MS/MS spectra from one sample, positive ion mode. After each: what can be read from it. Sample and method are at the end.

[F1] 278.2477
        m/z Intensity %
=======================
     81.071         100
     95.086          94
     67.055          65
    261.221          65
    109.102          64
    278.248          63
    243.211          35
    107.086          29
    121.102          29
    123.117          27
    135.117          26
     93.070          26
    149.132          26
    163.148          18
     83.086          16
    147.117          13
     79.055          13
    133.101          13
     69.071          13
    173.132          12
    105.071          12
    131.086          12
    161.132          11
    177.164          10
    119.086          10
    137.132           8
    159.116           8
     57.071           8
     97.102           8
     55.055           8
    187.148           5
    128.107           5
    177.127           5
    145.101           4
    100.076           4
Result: Ion formula C18H32NO+; adduct and structure open. Class: Fatty Acyls. Estimated probability 0.98. Collision energy 27.5.
Peaks:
- 55.055 C4H7+
- 57.071 C4H9+
- 67.055 C5H7+
- 69.071 C5H9+
- 79.055 C6H7+ (loss of C12H25NO)
- 81.071 C6H9+ (loss of C12H23NO)
- 83.086 C6H11+ (loss of C12H21NO)
- 93.070 C7H9+ (loss of C11H23NO)
- 95.086 C7H11+ (loss of C11H21NO)
- 97.102 C7H13+ (loss of C11H19NO)
- 100.076 C5H10NO+ (loss of C13H22)
- 105.071 C8H9+ (loss of C10H23NO)
- 107.086 C8H11+ (loss of C10H21NO)
- 109.102 C8H13+ (loss of C10H19NO)
- 119.086 C9H11+ (loss of C9H21NO)
- 121.102 C9H13+ (loss of C9H19NO)
- 123.117 C9H15+ (loss of C9H17NO)
- 128.107 C7H14NO+ (loss of C11H18)
- 131.086 C10H11+ (loss of C8H21NO)
- 133.101 C10H13+ (loss of C8H19NO)
- 135.117 C10H15+ (loss of C8H17NO)
- 137.132 C10H17+ (loss of C8H15NO)
- 145.101 C11H13+ (loss of C7H19NO)
- 147.117 C11H15+ (loss of C7H17NO)
- 149.132 C11H17+ (loss of C7H15NO)
- 161.132 C12H17+ (loss of C6H15NO)
- 163.148 C12H19+ (loss of C6H13NO)
- 177.127 C12H17O+ (loss of C6H15N)
- 177.164 C13H21+ (loss of C5H11NO)
- 243.211 C18H27+ (loss of H2O + NH3)
- 261.221 C18H29O+ (loss of NH3)
- 278.248 precursor

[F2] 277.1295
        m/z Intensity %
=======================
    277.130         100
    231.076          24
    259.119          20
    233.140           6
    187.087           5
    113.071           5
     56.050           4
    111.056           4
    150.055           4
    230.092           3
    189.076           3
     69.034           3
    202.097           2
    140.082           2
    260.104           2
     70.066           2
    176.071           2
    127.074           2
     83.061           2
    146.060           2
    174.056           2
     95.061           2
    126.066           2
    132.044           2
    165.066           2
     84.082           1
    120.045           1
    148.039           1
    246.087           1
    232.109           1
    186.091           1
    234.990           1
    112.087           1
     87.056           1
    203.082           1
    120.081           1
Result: Ion formula C13H17N4O3+; adduct and structure open. Estimated probability 0.97. Collision energy 27.5.
Peaks:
- 56.050 C3H6N+
- 69.034 C4H5O+
- 70.066 C4H8N+
- 83.061 C4H7N2+ (loss of C9H10N2O3)
- 84.082 C5H10N+ (loss of C8H7N3O3)
- 87.056 C3H7N2O+ (loss of C10H10N2O2)
- 95.061 C5H7N2+ (loss of C8H10N2O3)
- 111.056 C5H7N2O+ (loss of C8H10N2O2)
- 112.087 C5H10N3+ (loss of C8H7NO3)
- 113.071 C5H9N2O+ (loss of C8H8N2O2)
- 120.045 C7H6NO+ (loss of C6H11N3O2)
- 120.081 C8H10N+ (loss of C5H7N3O3)
- 126.066 C5H8N3O+ (loss of C8H9NO2)
- 132.044 C8H6NO+ (loss of C5H11N3O2)
- 140.082 C6H10N3O+ (loss of C7H7NO2)
- 146.060 C9H8NO+ (loss of C4H9N3O2)
- 148.039 C8H6NO2+ (loss of C5H11N3O)
- 150.055 C8H8NO2+ (loss of C5H9N3O)
- 165.066 C8H9N2O2+ (loss of C5H8N2O)
- 174.056 C10H8NO2+ (loss of C3H9N3O)
- 176.071 C10H10NO2+ (loss of C3H7N3O)
- 186.091 C12H12NO+ (loss of CH5N3O2)
- 187.087 C11H11N2O+ (loss of C2H6N2O2)
- 202.097 C11H12N3O+ (loss of C2H5NO2)
- 203.082 C11H11N2O2+ (loss of C2H6N2O)
- 230.092 C12H12N3O2+ (loss of CH5NO)
- 231.076 C12H11N2O3+ (loss of CH6N2)
- 232.109 C12H14N3O2+ (loss of CH3NO)
- 233.140 C12H17N4O+ (loss of CO2)
- 246.087 C12H12N3O3+ (loss of CH5N)
- 259.119 C13H15N4O2+ (loss of H2O)
- 260.104 C13H14N3O3+ (loss of NH3)
- 277.130 precursor

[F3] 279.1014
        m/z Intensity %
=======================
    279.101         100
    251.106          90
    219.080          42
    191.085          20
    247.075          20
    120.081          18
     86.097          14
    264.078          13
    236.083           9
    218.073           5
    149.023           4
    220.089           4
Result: Formula only (level 4): ion C18H15O3+; adduct uncertain. Collision energy 27.5.
Peaks:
- 149.023 C8H5O3+ (loss of C10H10)
- 191.085 C15H11+ (loss of C3H4O3)
- 219.080 C16H11O+ (loss of C2H4O2)
- 236.083 C16H12O2+•
- 247.075 C17H11O2+ (loss of CH4O)
- 251.106 C17H15O2+ (loss of CO)
- 264.078 C17H12O3+•
- 279.101 precursor

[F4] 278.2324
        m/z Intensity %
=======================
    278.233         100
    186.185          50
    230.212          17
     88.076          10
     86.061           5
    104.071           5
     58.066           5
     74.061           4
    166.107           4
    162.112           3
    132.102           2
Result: Ion C14H32NO4+, likely [M+H]+ of C14H31NO4; structure open. Estimated probability 0.92. Collision energy 27.5.
Peaks:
- 58.066 C3H8N+
- 74.061 C3H8NO+
- 86.061 C4H8NO+ (loss of C10H24O3)
- 88.076 C4H10NO+ (loss of C10H22O3)
- 104.071 C4H10NO2+ (loss of C10H22O2)
- 132.102 C6H14NO2+ (loss of C8H18O2)
- 162.112 C7H16NO3+ (loss of C7H16O)
- 166.107 C6H16NO4+ (loss of C8H16)
- 186.185 C11H24NO+ (loss of C3H8O3)
- 230.212 C13H28NO2+ (loss of CH4O2)
- 278.233 precursor
Candidates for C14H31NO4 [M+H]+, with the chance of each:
- CCCCCCCC[N+]([O-])(CCO)CCOCCO (in silico) (18%)
- 3-[2,3-dihydroxypropyl(octyl)amino]propane-1,2-diol, CCCCCCCCN(CC(O)CO)CC(O)CO (4%)
- none of these (78%)

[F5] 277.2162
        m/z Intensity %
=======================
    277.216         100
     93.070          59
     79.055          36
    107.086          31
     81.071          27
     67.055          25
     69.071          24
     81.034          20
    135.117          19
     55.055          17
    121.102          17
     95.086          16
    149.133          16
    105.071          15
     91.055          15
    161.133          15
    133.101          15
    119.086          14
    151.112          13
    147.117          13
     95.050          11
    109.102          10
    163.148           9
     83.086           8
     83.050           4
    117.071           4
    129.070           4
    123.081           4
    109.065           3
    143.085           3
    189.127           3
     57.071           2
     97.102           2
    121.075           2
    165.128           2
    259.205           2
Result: Ion formula C18H29O2+; adduct and structure open. Estimated probability 1.00. Collision energy 27.5.
Peaks:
- 55.055 C4H7+
- 57.071 C4H9+
- 67.055 C5H7+
- 69.071 C5H9+
- 79.055 C6H7+ (loss of C12H22O2)
- 81.034 C5H5O+ (loss of C13H24O)
- 81.071 C6H9+ (loss of C12H20O2)
- 83.050 C5H7O+ (loss of C13H22O)
- 83.086 C6H11+ (loss of C12H18O2)
- 91.055 C7H7+ (loss of C11H22O2)
- 93.070 C7H9+ (loss of C11H20O2)
- 95.050 C6H7O+ (loss of C12H22O)
- 95.086 C7H11+ (loss of C11H18O2)
- 97.102 C7H13+ (loss of C11H16O2)
- 105.071 C8H9+ (loss of C10H20O2)
- 107.086 C8H11+ (loss of C10H18O2)
- 109.065 C7H9O+ (loss of C11H20O)
- 109.102 C8H13+ (loss of C10H16O2)
- 117.071 C9H9+ (loss of C9H20O2)
- 119.086 C9H11+ (loss of C9H18O2)
- 121.102 C9H13+ (loss of C9H16O2)
- 123.081 C8H11O+ (loss of C10H18O)
- 129.070 C10H9+ (loss of C8H20O2)
- 133.101 C10H13+ (loss of C8H16O2)
- 135.117 C10H15+ (loss of C8H14O2)
- 143.085 C11H11+ (loss of C7H18O2)
- 147.117 C11H15+ (loss of C7H14O2)
- 149.133 C11H17+ (loss of C7H12O2)
- 151.112 C10H15O+ (loss of C8H14O)
- 161.133 C12H17+ (loss of C6H12O2)
- 163.148 C12H19+ (loss of C6H10O2)
- 165.128 C11H17O+ (loss of C7H12O)
- 189.127 C13H17O+ (loss of C5H12O)
- 259.205 C18H27O+ (loss of H2O)
- 277.216 precursor

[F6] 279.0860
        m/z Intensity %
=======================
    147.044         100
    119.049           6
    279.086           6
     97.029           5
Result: Ion formula C14H15O6+; adduct and structure open. Class: Cinnamic acids and derivatives. Estimated probability 1.00. Collision energy 27.5.
Peaks:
- 97.029 C5H5O2+ (loss of C9H10O4)
- 119.049 C8H7O+ (loss of C6H8O5)
- 147.044 C9H7O2+ (loss of C5H8O4)
- 279.086 precursor
Candidates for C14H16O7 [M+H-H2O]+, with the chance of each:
- O=C(C=Cc1ccc(O)cc1)OCC1OC(O)C(O)C1O (43%)
- O=C(C=Cc1ccc(O)cc1)OC1C(O)OCC(O)C1O (18%)
- none of these (39%)

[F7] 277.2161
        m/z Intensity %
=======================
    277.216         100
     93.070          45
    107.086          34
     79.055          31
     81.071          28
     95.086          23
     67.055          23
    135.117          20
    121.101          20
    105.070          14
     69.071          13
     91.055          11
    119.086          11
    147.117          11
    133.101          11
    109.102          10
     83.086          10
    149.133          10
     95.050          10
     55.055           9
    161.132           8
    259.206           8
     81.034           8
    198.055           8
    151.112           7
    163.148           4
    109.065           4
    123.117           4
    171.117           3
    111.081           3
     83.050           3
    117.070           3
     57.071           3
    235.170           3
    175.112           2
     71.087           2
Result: Ion formula C18H29O2+; adduct and structure open. Estimated probability 1.00. Collision energy 27.5.
Peaks:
- 55.055 C4H7+
- 57.071 C4H9+
- 67.055 C5H7+
- 69.071 C5H9+
- 71.087 C5H11+
- 79.055 C6H7+ (loss of C12H22O2)
- 81.034 C5H5O+ (loss of C13H24O)
- 81.071 C6H9+ (loss of C12H20O2)
- 83.050 C5H7O+ (loss of C13H22O)
- 83.086 C6H11+ (loss of C12H18O2)
- 91.055 C7H7+ (loss of C11H22O2)
- 93.070 C7H9+ (loss of C11H20O2)
- 95.050 C6H7O+ (loss of C12H22O)
- 95.086 C7H11+ (loss of C11H18O2)
- 105.070 C8H9+ (loss of C10H20O2)
- 107.086 C8H11+ (loss of C10H18O2)
- 109.065 C7H9O+ (loss of C11H20O)
- 109.102 C8H13+ (loss of C10H16O2)
- 111.081 C7H11O+ (loss of C11H18O)
- 117.070 C9H9+ (loss of C9H20O2)
- 119.086 C9H11+ (loss of C9H18O2)
- 121.101 C9H13+ (loss of C9H16O2)
- 123.117 C9H15+ (loss of C9H14O2)
- 133.101 C10H13+ (loss of C8H16O2)
- 135.117 C10H15+ (loss of C8H14O2)
- 147.117 C11H15+ (loss of C7H14O2)
- 149.133 C11H17+ (loss of C7H12O2)
- 151.112 C10H15O+ (loss of C8H14O)
- 161.132 C12H17+ (loss of C6H12O2)
- 163.148 C12H19+ (loss of C6H10O2)
- 175.112 C12H15O+ (loss of C6H14O)
- 235.170 C15H23O2+ (loss of C3H6)
- 259.206 C18H27O+ (loss of H2O)
- 277.216 precursor

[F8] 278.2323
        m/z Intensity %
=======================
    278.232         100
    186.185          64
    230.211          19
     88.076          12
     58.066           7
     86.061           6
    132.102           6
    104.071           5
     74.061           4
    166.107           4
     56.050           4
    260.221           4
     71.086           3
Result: Ion C14H32NO4+, likely [M+H]+ of C14H31NO4; structure open. Class: Organonitrogen compounds. Estimated probability 0.92. Collision energy 27.5.
Peaks:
- 56.050 C3H6N+
- 58.066 C3H8N+
- 71.086 C5H11+
- 74.061 C3H8NO+
- 86.061 C4H8NO+ (loss of C10H24O3)
- 88.076 C4H10NO+ (loss of C10H22O3)
- 104.071 C4H10NO2+ (loss of C10H22O2)
- 132.102 C6H14NO2+ (loss of C8H18O2)
- 166.107 C6H16NO4+ (loss of C8H16)
- 186.185 C11H24NO+ (loss of C3H8O3)
- 230.211 C13H28NO2+ (loss of CH4O2)
- 278.232 precursor
Candidates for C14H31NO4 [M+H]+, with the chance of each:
- CCCCCCCC[N+]([O-])(CCO)CCOCCO (in silico) (18%)
- 3-[2,3-dihydroxypropyl(octyl)amino]propane-1,2-diol, CCCCCCCCN(CC(O)CO)CC(O)CO (4%)
- none of these (78%)

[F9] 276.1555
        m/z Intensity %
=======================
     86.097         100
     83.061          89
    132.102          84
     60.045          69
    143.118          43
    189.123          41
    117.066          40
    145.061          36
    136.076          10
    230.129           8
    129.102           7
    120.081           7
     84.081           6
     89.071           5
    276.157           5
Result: Ion C11H22N3O5+, likely [M+H]+ of C11H21N3O5; structure open. Class: Carboxylic acids and derivatives. Estimated probability 0.98. Collision energy 27.5.
Peaks:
- 60.045 C2H6NO+
- 83.061 C4H7N2+ (loss of C7H15NO5)
- 84.081 C5H10N+ (loss of C6H12N2O5)
- 86.097 C5H12N+ (loss of C6H10N2O5)
- 89.071 C3H9N2O+ (loss of C8H13NO4)
- 117.066 C4H9N2O2+ (loss of C7H13NO3)
- 120.081 C8H10N+ (loss of C3H12N2O5)
- 129.102 C6H13N2O+ (loss of C5H9NO4)
- 132.102 C6H14NO2+ (loss of C5H8N2O3)
- 136.076 C8H10NO+ (loss of C3H12N2O4)
- 143.118 C7H15N2O+ (loss of C4H7NO4)
- 145.061 C5H9N2O3+ (loss of C6H13NO2)
- 189.123 C8H17N2O3+ (loss of C3H5NO2)
- 276.157 precursor
Candidates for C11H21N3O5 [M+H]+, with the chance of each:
- Ser-Gly-Leu, CC(C)CC(NC(=O)CNC(=O)C(N)CO)C(=O)O (45%)
- Ser-Gly-Ile, CCC(C)C(NC(=O)CNC(=O)C(N)CO)C(=O)O (5%)
- none of these (50%)

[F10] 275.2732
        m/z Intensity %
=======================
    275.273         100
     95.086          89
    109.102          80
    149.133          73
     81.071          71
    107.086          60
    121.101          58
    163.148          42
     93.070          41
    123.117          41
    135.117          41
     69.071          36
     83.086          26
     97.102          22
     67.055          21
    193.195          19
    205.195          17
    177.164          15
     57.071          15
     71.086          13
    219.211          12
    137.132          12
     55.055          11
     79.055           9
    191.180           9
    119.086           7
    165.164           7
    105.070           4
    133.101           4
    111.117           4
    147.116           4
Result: Ion formula C20H35+; adduct and structure open. Estimated probability 1.00. Collision energy 27.5.
Peaks:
- 55.055 C4H7+
- 57.071 C4H9+
- 67.055 C5H7+
- 69.071 C5H9+
- 71.086 C5H11+
- 79.055 C6H7+ (loss of C14H28)
- 81.071 C6H9+ (loss of C14H26)
- 83.086 C6H11+ (loss of C14H24)
- 93.070 C7H9+ (loss of C13H26)
- 95.086 C7H11+ (loss of C13H24)
- 97.102 C7H13+ (loss of C13H22)
- 105.070 C8H9+ (loss of C12H26)
- 107.086 C8H11+ (loss of C12H24)
- 109.102 C8H13+ (loss of C12H22)
- 111.117 C8H15+ (loss of C12H20)
- 119.086 C9H11+ (loss of C11H24)
- 121.101 C9H13+ (loss of C11H22)
- 123.117 C9H15+ (loss of C11H20)
- 133.101 C10H13+ (loss of C10H22)
- 135.117 C10H15+ (loss of C10H20)
- 137.132 C10H17+ (loss of C10H18)
- 147.116 C11H15+ (loss of C9H20)
- 149.133 C11H17+ (loss of C9H18)
- 163.148 C12H19+ (loss of C8H16)
- 165.164 C12H21+ (loss of C8H14)
- 177.164 C13H21+ (loss of C7H14)
- 191.180 C14H23+ (loss of C6H12)
- 193.195 C14H25+ (loss of C6H10)
- 205.195 C15H25+ (loss of C5H10)
- 219.211 C16H27+ (loss of C4H8)
- 275.273 precursor

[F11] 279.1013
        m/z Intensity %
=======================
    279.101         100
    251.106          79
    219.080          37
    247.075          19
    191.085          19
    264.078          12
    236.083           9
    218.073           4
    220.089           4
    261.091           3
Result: Ion formula C18H15O3+; adduct and structure open. Estimated probability 1.00. Collision energy 27.5.
Peaks:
- 191.085 C15H11+ (loss of C3H4O3)
- 219.080 C16H11O+ (loss of C2H4O2)
- 236.083 C16H12O2+•
- 247.075 C17H11O2+ (loss of CH4O)
- 251.106 C17H15O2+ (loss of CO)
- 261.091 C18H13O2+ (loss of H2O)
- 264.078 C17H12O3+•
- 279.101 precursor

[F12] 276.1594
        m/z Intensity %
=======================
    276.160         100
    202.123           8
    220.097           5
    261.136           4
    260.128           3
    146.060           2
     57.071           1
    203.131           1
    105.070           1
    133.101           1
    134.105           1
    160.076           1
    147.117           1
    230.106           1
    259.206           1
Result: Ion C16H22NO3+, likely [M+H]+ of C16H21NO3; structure open. Estimated probability 0.93. Collision energy 27.5.
Peaks:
- 57.071 C4H9+
- 105.070 C8H9+ (loss of C8H13NO3)
- 133.101 C10H13+ (loss of C6H9NO3)
- 146.060 C9H8NO+ (loss of C7H14O2)
- 147.117 C11H15+ (loss of C5H7NO3)
- 160.076 C10H10NO+ (loss of C6H12O2)
- 202.123 C13H16NO+ (loss of C3H6O2)
- 203.131 C13H17NO+•
- 220.097 C12H14NO3+ (loss of C4H8)
- 260.128 C15H18NO3+ (loss of CH4)
- 261.136 C15H19NO3+•
- 276.160 precursor

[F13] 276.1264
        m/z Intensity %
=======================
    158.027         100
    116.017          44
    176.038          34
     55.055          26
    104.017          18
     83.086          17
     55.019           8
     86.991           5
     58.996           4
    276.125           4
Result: Ion formula probably C12H22NO4S+. Estimated probability 0.58. Collision energy 27.5.
Peaks:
- 55.019 C3H3O+
- 55.055 C4H7+
- 58.996 C2H3S+
- 83.086 C6H11+ (loss of C6H11NO4S)
- 86.991 C3H3OS+ (loss of C9H19NO3)
- 104.017 C3H6NOS+ (loss of C9H16O3)
- 116.017 C4H6NOS+ (loss of C8H16O3)
- 158.027 C6H8NO2S+ (loss of C6H14O2)
- 176.038 C6H10NO3S+ (loss of C6H12O)
- 276.125 precursor

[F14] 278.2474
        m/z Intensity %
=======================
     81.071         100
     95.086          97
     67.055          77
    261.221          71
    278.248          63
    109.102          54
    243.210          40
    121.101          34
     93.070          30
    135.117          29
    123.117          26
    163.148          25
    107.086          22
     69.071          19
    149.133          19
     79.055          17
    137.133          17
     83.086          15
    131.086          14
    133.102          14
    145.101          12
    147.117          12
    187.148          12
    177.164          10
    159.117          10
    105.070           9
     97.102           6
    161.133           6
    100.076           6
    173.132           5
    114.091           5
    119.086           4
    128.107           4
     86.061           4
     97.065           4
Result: Ion formula C18H32NO+; adduct and structure open. Class: Fatty Acyls. Estimated probability 0.98. Collision energy 27.5.
Peaks:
- 67.055 C5H7+
- 69.071 C5H9+
- 79.055 C6H7+ (loss of C12H25NO)
- 81.071 C6H9+ (loss of C12H23NO)
- 83.086 C6H11+ (loss of C12H21NO)
- 86.061 C4H8NO+ (loss of C14H24)
- 93.070 C7H9+ (loss of C11H23NO)
- 95.086 C7H11+ (loss of C11H21NO)
- 97.065 C6H9O+ (loss of C12H23N)
- 97.102 C7H13+ (loss of C11H19NO)
- 100.076 C5H10NO+ (loss of C13H22)
- 105.070 C8H9+ (loss of C10H23NO)
- 107.086 C8H11+ (loss of C10H21NO)
- 109.102 C8H13+ (loss of C10H19NO)
- 114.091 C6H12NO+ (loss of C12H20)
- 119.086 C9H11+ (loss of C9H21NO)
- 121.101 C9H13+ (loss of C9H19NO)
- 123.117 C9H15+ (loss of C9H17NO)
- 128.107 C7H14NO+ (loss of C11H18)
- 131.086 C10H11+ (loss of C8H21NO)
- 133.102 C10H13+ (loss of C8H19NO)
- 135.117 C10H15+ (loss of C8H17NO)
- 137.133 C10H17+ (loss of C8H15NO)
- 145.101 C11H13+ (loss of C7H19NO)
- 147.117 C11H15+ (loss of C7H17NO)
- 149.133 C11H17+ (loss of C7H15NO)
- 161.133 C12H17+ (loss of C6H15NO)
- 163.148 C12H19+ (loss of C6H13NO)
- 177.164 C13H21+ (loss of C5H11NO)
- 243.210 C18H27+ (loss of H2O + NH3)
- 261.221 C18H29O+ (loss of NH3)
- 278.248 precursor

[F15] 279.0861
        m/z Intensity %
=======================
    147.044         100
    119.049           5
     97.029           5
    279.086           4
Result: Ion formula C14H15O6+; adduct and structure open. Class: Cinnamic acids and derivatives. Estimated probability 1.00. Collision energy 27.5.
Peaks:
- 97.029 C5H5O2+ (loss of C9H10O4)
- 119.049 C8H7O+ (loss of C6H8O5)
- 147.044 C9H7O2+ (loss of C5H8O4)
- 279.086 precursor
Candidates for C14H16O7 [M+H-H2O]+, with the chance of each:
- O=C(C=Cc1ccc(O)cc1)OCC1OC(O)C(O)C1O (43%)
- O=C(C=Cc1ccc(O)cc1)OC1C(O)OCC(O)C1O (18%)
- none of these (39%)

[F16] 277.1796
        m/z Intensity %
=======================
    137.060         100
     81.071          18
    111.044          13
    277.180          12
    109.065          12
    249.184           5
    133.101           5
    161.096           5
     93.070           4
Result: Ion formula C17H25O3+; adduct and structure open. Estimated probability 1.00. Collision energy 27.5.
Peaks:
- 81.071 C6H9+ (loss of C11H16O3)
- 93.070 C7H9+ (loss of C10H16O3)
- 109.065 C7H9O+ (loss of C10H16O2)
- 111.044 C6H7O2+ (loss of C11H18O)
- 133.101 C10H13+ (loss of C7H12O3)
- 137.060 C8H9O2+ (loss of C9H16O)
- 161.096 C11H13O+ (loss of C6H12O2)
- 277.180 precursor

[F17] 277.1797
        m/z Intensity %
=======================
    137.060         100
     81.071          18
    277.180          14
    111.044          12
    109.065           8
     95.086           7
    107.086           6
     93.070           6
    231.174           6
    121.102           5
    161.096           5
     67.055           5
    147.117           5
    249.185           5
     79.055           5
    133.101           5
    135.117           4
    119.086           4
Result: Ion formula C17H25O3+; adduct and structure open. Estimated probability 1.00. Collision energy 27.5.
Peaks:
- 67.055 C5H7+
- 79.055 C6H7+ (loss of C11H18O3)
- 81.071 C6H9+ (loss of C11H16O3)
- 93.070 C7H9+ (loss of C10H16O3)
- 95.086 C7H11+ (loss of C10H14O3)
- 107.086 C8H11+ (loss of C9H14O3)
- 109.065 C7H9O+ (loss of C10H16O2)
- 111.044 C6H7O2+ (loss of C11H18O)
- 119.086 C9H11+ (loss of C8H14O3)
- 121.102 C9H13+ (loss of C8H12O3)
- 133.101 C10H13+ (loss of C7H12O3)
- 135.117 C10H15+ (loss of C7H10O3)
- 137.060 C8H9O2+ (loss of C9H16O)
- 147.117 C11H15+ (loss of C6H10O3)
- 161.096 C11H13O+ (loss of C6H12O2)
- 231.174 C16H23O+ (loss of CH2O2)
- 249.185 C16H25O2+ (loss of CO)
- 277.180 precursor

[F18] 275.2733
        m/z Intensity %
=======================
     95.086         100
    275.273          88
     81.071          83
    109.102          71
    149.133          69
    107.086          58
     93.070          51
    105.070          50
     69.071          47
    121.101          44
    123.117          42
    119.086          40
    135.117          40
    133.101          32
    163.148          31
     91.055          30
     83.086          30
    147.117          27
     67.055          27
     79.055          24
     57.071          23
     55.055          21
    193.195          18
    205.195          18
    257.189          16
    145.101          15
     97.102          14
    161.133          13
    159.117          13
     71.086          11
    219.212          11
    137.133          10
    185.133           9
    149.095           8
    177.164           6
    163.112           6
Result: Ion formula C20H35+; adduct and structure open. Estimated probability 1.00. Collision energy 27.5.
Peaks:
- 55.055 C4H7+
- 57.071 C4H9+
- 67.055 C5H7+
- 69.071 C5H9+
- 71.086 C5H11+
- 79.055 C6H7+ (loss of C14H28)
- 81.071 C6H9+ (loss of C14H26)
- 83.086 C6H11+ (loss of C14H24)
- 91.055 C7H7+ (loss of C13H28)
- 93.070 C7H9+ (loss of C13H26)
- 95.086 C7H11+ (loss of C13H24)
- 97.102 C7H13+ (loss of C13H22)
- 105.070 C8H9+ (loss of C12H26)
- 107.086 C8H11+ (loss of C12H24)
- 109.102 C8H13+ (loss of C12H22)
- 119.086 C9H11+ (loss of C11H24)
- 121.101 C9H13+ (loss of C11H22)
- 123.117 C9H15+ (loss of C11H20)
- 133.101 C10H13+ (loss of C10H22)
- 135.117 C10H15+ (loss of C10H20)
- 137.133 C10H17+ (loss of C10H18)
- 147.117 C11H15+ (loss of C9H20)
- 149.133 C11H17+ (loss of C9H18)
- 161.133 C12H17+ (loss of C8H18)
- 163.148 C12H19+ (loss of C8H16)
- 177.164 C13H21+ (loss of C7H14)
- 193.195 C14H25+ (loss of C6H10)
- 205.195 C15H25+ (loss of C5H10)
- 219.212 C16H27+ (loss of C4H8)
- 275.273 precursor

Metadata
Species named by the depositors: Astragalus membranaceus
Mass spectrometer: Q Exactive
Data set: Reference metabolome of Astragalus membranaceus, several tissues, redundant spectra removed
